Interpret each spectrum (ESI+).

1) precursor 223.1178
'87.0442' '5' (C4H7O2+)
'89.0599' '7' (C4H9O2+)
'103.0391' '100' (C4H7O3+)
'107.0704' '3'
'117.0547' '10' (C5H9O3+)
'119.0703' '2'
'147.0653' '7' (C6H11O4+)
'149.0236' '3'
'205.0994' '2'
'205.1347' '3'
Best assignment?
Likely formula C9H18O6 ([M+H]+, ion C9H19O6+). Likely class: Carboxylic acids and derivatives. Observed at 146 s.

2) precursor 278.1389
'81.0339' '2'
'84.0445' '2'
'87.0442' '2'
'98.0601' '4' (C5H8NO+)
'110.0600' '2'
'111.0441' '2'
'126.0550' '3'
'128.0705' '2'
'130.0863' '2'
'142.0862' '3'
'148.0972' '2'
'158.0814' '81' (C7H12NO3+)
'204.0867' '6'
'218.1174' '2'
'225.1122' '3'
'228.1225' '4' (C11H18NO4+)
'232.0961' '2'
'232.1339' '3'
'233.1289' '2'
'234.1489' '3'
'243.1240' '3'
'246.1341' '2'
'260.1276' '7' (C15H18NO3+)
'260.1658' '3'
'261.1252' '3'
'278.1400' '100' (C15H20NO4+ (precursor))
Identity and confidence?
Ion formula C15H20NO4+; adduct and structure open. Observed at 146 s.

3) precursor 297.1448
'110.0603' '13' (C6H8NO+)
'124.0759' '7' (C7H10NO+)
'135.0804' '4' (C9H11O+)
'138.0916' '4' (C8H12NO+)
'147.0807' '4' (C10H11O+)
'152.0709' '5' (C8H10NO2+)
'162.0914' '5' (C10H12NO+)
'188.1068' '6' (C12H14NO+)
'190.0861' '4' (C11H12NO2+)
'190.1228' '8' (C12H16NO+)
'192.1014' '6' (C11H14NO2+)
'208.0975' '5' (C11H14NO3+)
'220.0961' '4' (C12H14NO3+)
'233.1299' '17'
'234.1124' '8' (C13H16NO3+)
'237.1258' '7'
'251.1029' '5' (C12H15N2O4+)
'251.1407' '9'
'252.1221' '6'
'261.1225' '10'
'262.1079' '8' (C14H16NO4+)
'265.1190' '8' (C13H17N2O4+)
'279.0984' '13'
'279.1346' '35' (C14H19N2O4+)
'279.1718' '4'
'280.0825' '5'
'280.1190' '20' (C14H18NO5+)
'297.1460' '100' (C14H21N2O5+ (precursor))
What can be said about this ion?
Ion formula C14H21N2O5+; adduct and structure open. Observed at 149 s.

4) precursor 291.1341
'98.0601' '1' (C5H8NO+)
'126.0556' '2' (C6H8NO2+)
'136.0759' '2' (C8H10NO+)
'138.0552' '7' (C7H8NO2+)
'139.0587' '8'
'139.0747' '2' (C8H11O2+)
'144.0656' '2' (C6H10NO3+)
'145.0687' '1'
'152.0704' '1' (C8H10NO2+)
'169.0690' '1'
'188.1073' '1' (C12H14NO+)
'214.1080' '1' (C10H16NO4+)
'228.1027' '4' (C14H14NO2+)
'229.1335' '2' (C14H17N2O+)
'231.1140' '3' (C13H15N2O2+)
'245.0917' '1' (C13H13N2O3+)
'245.1295' '7' (C14H17N2O2+)
'246.1124' '3' (C14H16NO3+)
'247.0884' '3'
'247.1446' '4' (C14H19N2O2+)
'255.1135' '1' (C15H15N2O2+)
'259.1091' '5'
'263.1396' '2' (C14H19N2O3+)
'273.0880' '3'
'273.1239' '13' (C15H17N2O3+)
'273.1597' '2'
'274.1081' '4' (C15H16NO4+)
'291.1351' '100' (C15H19N2O4+ (precursor))
Annotation?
Ion formula C15H19N2O4+; adduct and structure open. Observed at 155 s.

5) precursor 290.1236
'84.0446' '4'
'96.0445' '5' (C5H6NO+)
'98.0602' '7' (C5H8NO+)
'109.0286' '3'
'126.0552' '15' (C6H8NO2+)
'127.0393' '2'
'138.0552' '100' (C7H8NO2+)
'144.0658' '19' (C6H10NO3+)
'168.0658' '14' (C8H10NO3+)
'186.0765' '10' (C8H12NO4+)
'209.0813' '2'
'237.1128' '3'
'255.0863' '3'
'272.1313' '3'
'272.1635' '2'
Annotation?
Ion formula C12H20NO7+; adduct and structure open. Likely class: Organooxygen compounds. Observed at 156 s.

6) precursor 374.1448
'175.0754' '13' (C11H11O2+)
'189.0913' '17' (C12H13O2+)
'201.0913' '19' (C13H13O2+)
'203.1067' '19' (C13H15O2+)
'219.1010' '15' (C13H15O3+)
'229.0865' '21' (C14H13O3+)
'229.1224' '14' (C15H17O2+)
'231.1021' '22' (C14H15O3+)
'233.0815' '21' (C13H13O4+)
'233.1175' '14' (C14H17O3+)
'247.0972' '31' (C14H15O4+)
'251.0914' '16' (C13H15O5+)
'257.0815' '15' (C15H13O4+)
'257.1166' '18'
'265.1079' '18' (C14H17O5+)
'275.0918' '54' (C15H15O5+)
'275.1275' '25'
'279.0869' '16' (C14H15O6+)
'293.1023' '64' (C15H17O6+)
'303.0869' '29' (C16H15O6+)
'303.1230' '25'
'311.1132' '32' (C15H19O7+)
'321.0973' '79' (C16H17O7+)
'321.1340' '43'
'339.0707' '14'
'339.1079' '100' (C16H19O8+)
'339.1444' '27'
'357.1189' '45' (C16H21O9+)
What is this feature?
Likely formula C16H20O9 ([M+NH4]+, ion C16H24NO9+). Observed at 160 s.

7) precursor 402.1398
'201.0911' '18' (C13H13O2+)
'215.1073' '17' (C14H15O2+)
'229.0862' '20' (C14H13O3+)
'231.1019' '22' (C14H15O3+)
'233.0813' '16' (C13H13O4+)
'243.1016' '16' (C15H15O3+)
'247.0964' '22' (C14H15O4+)
'257.0813' '21' (C15H13O4+)
'257.1172' '18' (C16H17O3+)
'259.0969' '19' (C15H15O4+)
'261.1130' '16' (C15H17O4+)
'275.0919' '31' (C15H15O5+)
'275.1280' '17' (C16H19O4+)
'285.1123' '25'
'293.1023' '16' (C15H17O6+)
'303.0867' '46' (C16H15O6+)
'303.1229' '40'
'307.0819' '17' (C15H15O7+)
'321.0972' '64' (C16H17O7+)
'321.1336' '29'
'331.0807' '17' (C17H15O7+)
'331.1181' '34'
'339.1078' '41' (C16H19O8+)
'349.0920' '78' (C17H17O8+)
'349.1292' '67'
'367.1024' '100' (C17H19O9+)
'367.1406' '62'
'385.1079' '40'
What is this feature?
Likely formula C17H20O10 ([M+NH4]+, ion C17H24NO10+). Observed at 160 s.

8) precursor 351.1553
'83.0492' '4' (C5H7O+)
'86.0603' '5' (C4H8NO+)
'109.0650' '3' (C7H9O+)
'111.0442' '4' (C6H7O2+)
'124.0759' '4' (C7H10NO+)
'125.0599' '5' (C7H9O2+)
'128.0707' '5' (C6H10NO2+)
'142.0865' '3' (C7H12NO2+)
'184.0973' '5' (C9H14NO3+)
'199.1116' '3' (C14H15O+)
'202.1072' '9' (C9H16NO4+)
'273.1226' '4'
'287.1003' '4'
'287.1354' '3'
'289.1185' '3' (C15H17N2O4+)
'289.1547' '3' (C16H21N2O3+)
'291.0970' '3' (C14H15N2O5+)
'291.1340' '7' (C15H19N2O4+)
'301.1190' '5' (C16H17N2O4+)
'305.1127' '6' (C15H17N2O5+)
'305.1497' '4' (C16H21N2O4+)
'315.0935' '3'
'315.1329' '6'
'319.1299' '14' (C16H19N2O5+)
'333.1075' '13'
'333.1450' '28' (C17H21N2O5+)
'334.1356' '10'
'351.1563' '100' (C17H23N2O6+ (precursor))
Identity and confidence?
Ion formula C17H23N2O6+; adduct and structure open. Observed at 160 s.

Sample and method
Source given for the study: Ocean Environmental Samples
Acquired on: Q Exactive
Method: Q Exactive
Data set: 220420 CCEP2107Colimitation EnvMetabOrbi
